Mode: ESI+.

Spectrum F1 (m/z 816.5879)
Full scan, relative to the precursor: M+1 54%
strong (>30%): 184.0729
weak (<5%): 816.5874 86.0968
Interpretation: C48H83NO7P+; most likely C48H82NO7P as [M+H]+. No structure assigned. Likely class: Glycerophospholipids. Eluted at 582 s. Energy setting: 25.
Annotated peaks: 816.5874 = C48H83NO7P+ (precursor); 184.0729 = C5H15NO4P+; 86.0968 = C5H12N+

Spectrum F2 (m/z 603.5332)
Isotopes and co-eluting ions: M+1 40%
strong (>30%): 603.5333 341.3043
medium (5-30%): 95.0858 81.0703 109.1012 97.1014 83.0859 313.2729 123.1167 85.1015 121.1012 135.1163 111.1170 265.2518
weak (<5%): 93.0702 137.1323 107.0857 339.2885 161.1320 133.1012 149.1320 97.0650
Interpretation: Ion formula C39H71O4+; adduct and structure open. Likely class: Glycerolipids. Eluted at 582 s. Energy setting: 25.
Annotated peaks: 603.5333 = C39H71O4+ (precursor); 341.3043 = C21H41O3+; 339.2885 = C21H39O3+; 313.2729 = C19H37O3+; 265.2518 = C18H33O+; 161.1320 = C12H17+; 149.1320 = C11H17+; 137.1323 = C10H17+; 135.1163 = C10H15+; 133.1012 = C10H13+; 123.1167 = C9H15+; 121.1012 = C9H13+; 111.1170 = C8H15+; 109.1012 = C8H13+; 107.0857 = C8H11+; 97.1014 = C7H13+; 97.0650 = C6H9O+; 95.0858 = C7H11+; 93.0702 = C7H9+; 85.1015 = C6H13+; 83.0859 = C6H11+; 81.0703 = C6H9+

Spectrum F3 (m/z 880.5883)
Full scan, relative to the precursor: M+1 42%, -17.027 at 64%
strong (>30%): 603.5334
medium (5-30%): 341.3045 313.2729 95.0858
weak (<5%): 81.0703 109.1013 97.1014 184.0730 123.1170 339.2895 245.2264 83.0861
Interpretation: phosphatidylinositol; PI 36:2; C45H83O13P; [M+NH4]+. Eluted at 582 s. Energy setting: 25.
Annotated peaks: 603.5334 = C39H71O4+; 341.3045 = C21H41O3+; 313.2729 = C19H37O3+; 95.0858 = C7H11+; 81.0703 = C6H9+

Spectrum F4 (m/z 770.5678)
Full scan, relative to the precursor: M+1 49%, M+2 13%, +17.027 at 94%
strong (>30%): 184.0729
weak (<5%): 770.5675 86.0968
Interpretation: Ion formula C43H81NO8P+; adduct and structure open. Likely class: Glycerophospholipids. Eluted at 584 s. Energy setting: 25.
Annotated peaks: 770.5675 = C43H81NO8P+ (precursor); 184.0729 = C5H15NO4P+

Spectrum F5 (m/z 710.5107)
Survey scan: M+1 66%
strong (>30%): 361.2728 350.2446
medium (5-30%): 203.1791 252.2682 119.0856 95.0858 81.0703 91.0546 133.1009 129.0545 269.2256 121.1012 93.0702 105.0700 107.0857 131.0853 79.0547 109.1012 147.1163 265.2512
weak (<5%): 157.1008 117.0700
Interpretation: Ion formula C40H73NO7P+; adduct and structure open. Likely class: Glycerophospholipids. Eluted at 584 s. Energy setting: 25.
Annotated peaks: 361.2728 = C23H37O3+; 350.2446 = C17H37NO4P+; 269.2256 = C20H29+; 252.2682 = C17H34N+; 203.1791 = C15H23+; 157.1008 = C12H13+; 147.1163 = C11H15+; 133.1009 = C10H13+; 131.0853 = C10H11+; 129.0545 = C6H9O3+; 121.1012 = C9H13+; 119.0856 = C9H11+; 117.0700 = C9H9+; 109.1012 = C8H13+; 107.0857 = C8H11+; 105.0700 = C8H9+; 95.0858 = C7H11+; 93.0702 = C7H9+; 91.0546 = C7H7+; 81.0703 = C6H9+; 79.0547 = C6H7+

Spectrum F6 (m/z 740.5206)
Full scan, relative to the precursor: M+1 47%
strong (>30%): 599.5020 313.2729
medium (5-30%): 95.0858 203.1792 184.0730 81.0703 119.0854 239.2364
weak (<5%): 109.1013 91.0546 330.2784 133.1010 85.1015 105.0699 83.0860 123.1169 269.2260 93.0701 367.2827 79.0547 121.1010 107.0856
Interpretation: Ion formula C41H75NO8P+; adduct and structure open. Likely class: Glycerophospholipids. Eluted at 587 s. Energy setting: 25.
Annotated peaks: 599.5020 = C39H67O4+; 330.2784 = C22H36NO+; 313.2729 = C19H37O3+; 239.2364 = C16H31O+; 203.1792 = C15H23+; 184.0730 = C5H15NO4P+; 133.1010 = C10H13+; 119.0854 = C9H11+; 109.1013 = C8H13+; 95.0858 = C7H11+; 91.0546 = C7H7+; 85.1015 = C6H13+; 81.0703 = C6H9+

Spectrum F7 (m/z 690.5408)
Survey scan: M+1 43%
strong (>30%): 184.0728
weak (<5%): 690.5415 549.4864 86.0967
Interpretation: Ion formula C38H77NO7P+; adduct and structure open. Likely class: Glycerophospholipids. Eluted at 587 s. Energy setting: 25.
Annotated peaks: 690.5415 = C38H77NO7P+ (precursor); 549.4864 = C35H65O4+; 184.0728 = C5H15NO4P+

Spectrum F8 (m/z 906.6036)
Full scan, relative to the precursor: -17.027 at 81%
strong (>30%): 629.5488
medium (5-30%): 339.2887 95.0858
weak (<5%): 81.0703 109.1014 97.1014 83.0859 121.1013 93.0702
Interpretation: [M+NH4]+ of PI 38:3, C47H85O13P (rule-based lipid annotation). Sum composition; the individual chains are not resolved. Eluted at 587 s. Energy setting: 25.
Annotated peaks: 629.5488 = C41H73O4+; 339.2887 = C21H39O3+; 95.0858 = C7H11+; 81.0703 = C6H9+

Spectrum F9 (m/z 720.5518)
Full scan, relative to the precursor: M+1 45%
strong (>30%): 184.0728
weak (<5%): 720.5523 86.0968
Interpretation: Ion formula C39H79NO8P+; adduct and structure open. Eluted at 590 s. Energy setting: 25.
Annotated peaks: 720.5523 = C39H79NO8P+ (precursor); 184.0728 = C5H15NO4P+

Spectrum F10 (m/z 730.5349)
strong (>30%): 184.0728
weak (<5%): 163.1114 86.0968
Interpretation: phosphatidylcholine; PC 32:2; C40H76NO8P; [M+H]+. Eluted at 591 s. Energy setting: 25.
Annotated peaks: 184.0728 = C5H15NO4P+; 163.1114 = C11H15O+

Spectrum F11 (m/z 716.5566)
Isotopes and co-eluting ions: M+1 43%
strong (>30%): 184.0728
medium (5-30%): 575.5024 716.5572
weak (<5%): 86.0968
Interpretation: C40H79NO7P+; most likely C40H78NO7P as [M+H]+. No structure assigned. Eluted at 593 s. Energy setting: 25.
Annotated peaks: 716.5572 = C40H79NO7P+ (precursor); 575.5024 = C37H67O4+; 184.0728 = C5H15NO4P+

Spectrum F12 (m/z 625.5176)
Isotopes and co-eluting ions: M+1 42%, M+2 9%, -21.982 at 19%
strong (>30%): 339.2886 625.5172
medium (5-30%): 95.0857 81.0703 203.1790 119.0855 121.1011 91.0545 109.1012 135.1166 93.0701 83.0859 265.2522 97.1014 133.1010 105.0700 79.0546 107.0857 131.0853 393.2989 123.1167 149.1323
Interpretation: Ion formula C41H69O4+; adduct and structure open. Likely class: Glycerolipids. Eluted at 593 s. Energy setting: 25.
Annotated peaks: 625.5172 = C41H69O4+ (precursor); 393.2989 = C24H41O4+; 339.2886 = C21H39O3+; 265.2522 = C18H33O+; 203.1790 = C15H23+; 149.1323 = C11H17+; 135.1166 = C10H15+; 133.1010 = C10H13+; 131.0853 = C10H11+; 123.1167 = C9H15+; 121.1011 = C9H13+; 119.0855 = C9H11+; 109.1012 = C8H13+; 107.0857 = C8H11+; 105.0700 = C8H9+; 97.1014 = C7H13+; 95.0857 = C7H11+; 93.0701 = C7H9+; 91.0545 = C7H7+; 83.0859 = C6H11+; 81.0703 = C6H9+; 79.0546 = C6H7+

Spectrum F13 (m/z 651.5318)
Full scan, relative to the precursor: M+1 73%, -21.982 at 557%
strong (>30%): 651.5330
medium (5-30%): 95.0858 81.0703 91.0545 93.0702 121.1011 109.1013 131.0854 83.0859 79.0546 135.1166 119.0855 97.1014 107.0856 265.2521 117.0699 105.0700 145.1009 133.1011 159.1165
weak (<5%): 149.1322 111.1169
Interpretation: Ion formula probably C43H71O4+. Eluted at 596 s. Energy setting: 25.
Annotated peaks: 651.5330 = C43H71O4+ (precursor); 265.2521 = C18H33O+; 159.1165 = C12H15+; 149.1322 = C11H17+; 145.1009 = C11H13+; 135.1166 = C10H15+; 133.1011 = C10H13+; 131.0854 = C10H11+; 121.1011 = C9H13+; 119.0855 = C9H11+; 117.0699 = C9H9+; 111.1169 = C8H15+; 109.1013 = C8H13+; 107.0856 = C8H11+; 105.0700 = C8H9+; 97.1014 = C7H13+; 95.0858 = C7H11+; 93.0702 = C7H9+; 91.0545 = C7H7+; 83.0859 = C6H11+; 81.0703 = C6H9+; 79.0546 = C6H7+

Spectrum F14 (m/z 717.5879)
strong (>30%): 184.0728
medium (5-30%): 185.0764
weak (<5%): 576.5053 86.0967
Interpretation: Lipid: SM 35:1;O2 (C40H81N2O6P, [M+H]+). Eluted at 596 s. Energy setting: 25.
Annotated peaks: 184.0728 = C5H15NO4P+

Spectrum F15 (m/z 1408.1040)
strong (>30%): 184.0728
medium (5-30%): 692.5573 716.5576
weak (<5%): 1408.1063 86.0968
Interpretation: Lipid PC O-31:1 (C39H78NO7P, [2M+H]+); chains and positions are not fixed. This ion alone may not settle the call. Eluted at 596 s. Energy setting: 25.
Annotated peaks: 1408.1063 = C78H157N2O14P2+ (precursor); 184.0728 = C5H15NO4P+

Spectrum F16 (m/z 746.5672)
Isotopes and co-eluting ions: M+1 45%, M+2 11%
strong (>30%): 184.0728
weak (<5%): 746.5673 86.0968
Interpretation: C41H81NO8P+; most likely C41H80NO8P as [M+H]+. No structure assigned. Likely class: Glycerophospholipids. Eluted at 597 s. Energy setting: 25.
Annotated peaks: 746.5673 = C41H81NO8P+ (precursor); 184.0728 = C5H15NO4P+

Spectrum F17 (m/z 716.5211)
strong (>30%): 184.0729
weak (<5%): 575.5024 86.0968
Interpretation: C39H75NO8P+; most likely C39H74NO8P as [M+H]+. No structure assigned. Likely class: Glycerophospholipids. Eluted at 598 s. Energy setting: 25.
Annotated peaks: 575.5024 = C37H67O4+; 184.0729 = C5H15NO4P+

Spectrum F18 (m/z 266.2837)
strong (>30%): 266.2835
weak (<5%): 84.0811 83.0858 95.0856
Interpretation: Ion formula C18H36N+; adduct and structure open. Eluted at 598 s. Energy setting: 25.
Annotated peaks: 266.2835 = C18H36N+ (precursor); 95.0856 = C7H11+; 84.0811 = C5H10N+; 83.0858 = C6H11+

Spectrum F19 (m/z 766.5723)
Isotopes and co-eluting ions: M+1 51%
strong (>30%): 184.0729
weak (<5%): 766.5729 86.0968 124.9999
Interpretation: Ion formula C44H81NO7P+; adduct and structure open. Likely class: Glycerophospholipids. Eluted at 599 s. Energy setting: 25.
Annotated peaks: 766.5729 = C44H81NO7P+ (precursor); 184.0729 = C5H15NO4P+

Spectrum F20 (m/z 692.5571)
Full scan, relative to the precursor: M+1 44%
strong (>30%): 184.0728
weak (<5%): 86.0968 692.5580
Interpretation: Lipid PC O-30:0 (C38H78NO7P, [M+H]+); chains and positions are not fixed. Eluted at 600 s. Energy setting: 25.
Annotated peaks: 692.5580 = C38H79NO7P+ (precursor); 184.0728 = C5H15NO4P+

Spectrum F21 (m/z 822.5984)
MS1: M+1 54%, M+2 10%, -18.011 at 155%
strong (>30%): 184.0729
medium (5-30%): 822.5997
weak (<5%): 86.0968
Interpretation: Ion formula probably C47H85NO8P+. Eluted at 602 s. Energy setting: 25.
Annotated peaks: 822.5997 = C47H85NO8P+ (precursor); 184.0729 = C5H15NO4P+

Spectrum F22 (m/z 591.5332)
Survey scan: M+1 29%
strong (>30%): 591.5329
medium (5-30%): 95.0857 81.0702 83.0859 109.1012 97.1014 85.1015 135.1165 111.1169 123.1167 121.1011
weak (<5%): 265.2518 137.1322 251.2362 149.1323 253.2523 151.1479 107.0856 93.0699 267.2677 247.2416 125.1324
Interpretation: C38H71O4+; most likely C38H72O5 as [M+H-H2O]+. No structure assigned. Likely class: Glycerolipids. Eluted at 603 s. Energy setting: 25.
Annotated peaks: 591.5329 = C38H71O4+ (precursor); 267.2677 = C18H35O+; 265.2518 = C18H33O+; 253.2523 = C17H33O+; 251.2362 = C17H31O+; 247.2416 = C18H31+; 151.1479 = C11H19+; 149.1323 = C11H17+; 137.1322 = C10H17+; 135.1165 = C10H15+; 125.1324 = C9H17+; 123.1167 = C9H15+; 121.1011 = C9H13+; 111.1169 = C8H15+; 109.1012 = C8H13+; 107.0856 = C8H11+; 97.1014 = C7H13+; 95.0857 = C7H11+; 93.0699 = C7H9+; 85.1015 = C6H13+; 83.0859 = C6H11+; 81.0702 = C6H9+

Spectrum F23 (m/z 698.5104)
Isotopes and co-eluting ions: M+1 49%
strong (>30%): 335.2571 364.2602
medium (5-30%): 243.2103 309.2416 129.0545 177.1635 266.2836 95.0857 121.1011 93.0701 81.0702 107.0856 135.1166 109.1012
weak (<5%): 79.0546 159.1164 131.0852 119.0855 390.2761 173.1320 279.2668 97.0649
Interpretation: Ion formula C39H73NO7P+; adduct and structure open. Likely class: Glycerophospholipids. Eluted at 603 s. Energy setting: 25.
Annotated peaks: 364.2602 = C18H39NO4P+; 335.2571 = C21H35O3+; 309.2416 = C19H33O3+; 266.2836 = C18H36N+; 243.2103 = C18H27+; 177.1635 = C13H21+; 159.1164 = C12H15+; 135.1166 = C10H15+; 131.0852 = C10H11+; 129.0545 = C6H9O3+; 121.1011 = C9H13+; 119.0855 = C9H11+; 109.1012 = C8H13+; 107.0856 = C8H11+; 95.0857 = C7H11+; 93.0701 = C7H9+; 81.0702 = C6H9+; 79.0546 = C6H7+

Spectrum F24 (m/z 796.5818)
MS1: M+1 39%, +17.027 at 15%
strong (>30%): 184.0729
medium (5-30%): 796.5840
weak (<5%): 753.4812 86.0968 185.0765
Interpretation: Ion formula C45H83NO8P+; adduct and structure open. Likely class: Glycerophospholipids. Eluted at 603 s. Energy setting: 25.
Annotated peaks: 796.5840 = C45H83NO8P+ (precursor); 184.0729 = C5H15NO4P+

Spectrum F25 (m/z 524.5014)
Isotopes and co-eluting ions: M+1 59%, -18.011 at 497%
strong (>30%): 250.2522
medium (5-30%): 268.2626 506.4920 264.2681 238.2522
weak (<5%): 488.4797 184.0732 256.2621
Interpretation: C33H66NO3+; most likely C33H65NO3 as [M+H]+. No structure assigned. Likely class: Sphingolipids. Eluted at 604 s. Energy setting: 25.
Annotated peaks: 506.4920 = C33H64NO2+ loss of H2O; 268.2626 = C17H34NO+; 264.2681 = C18H34N+; 250.2522 = C17H32N+; 238.2522 = C16H32N+

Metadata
Organism or sample type: Homo sapiens
MS platform: ABI Sciex 6600 TripleTOF
Strain: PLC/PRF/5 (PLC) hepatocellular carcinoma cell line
Material: Cultured cells
Genotype: wild type
Sample: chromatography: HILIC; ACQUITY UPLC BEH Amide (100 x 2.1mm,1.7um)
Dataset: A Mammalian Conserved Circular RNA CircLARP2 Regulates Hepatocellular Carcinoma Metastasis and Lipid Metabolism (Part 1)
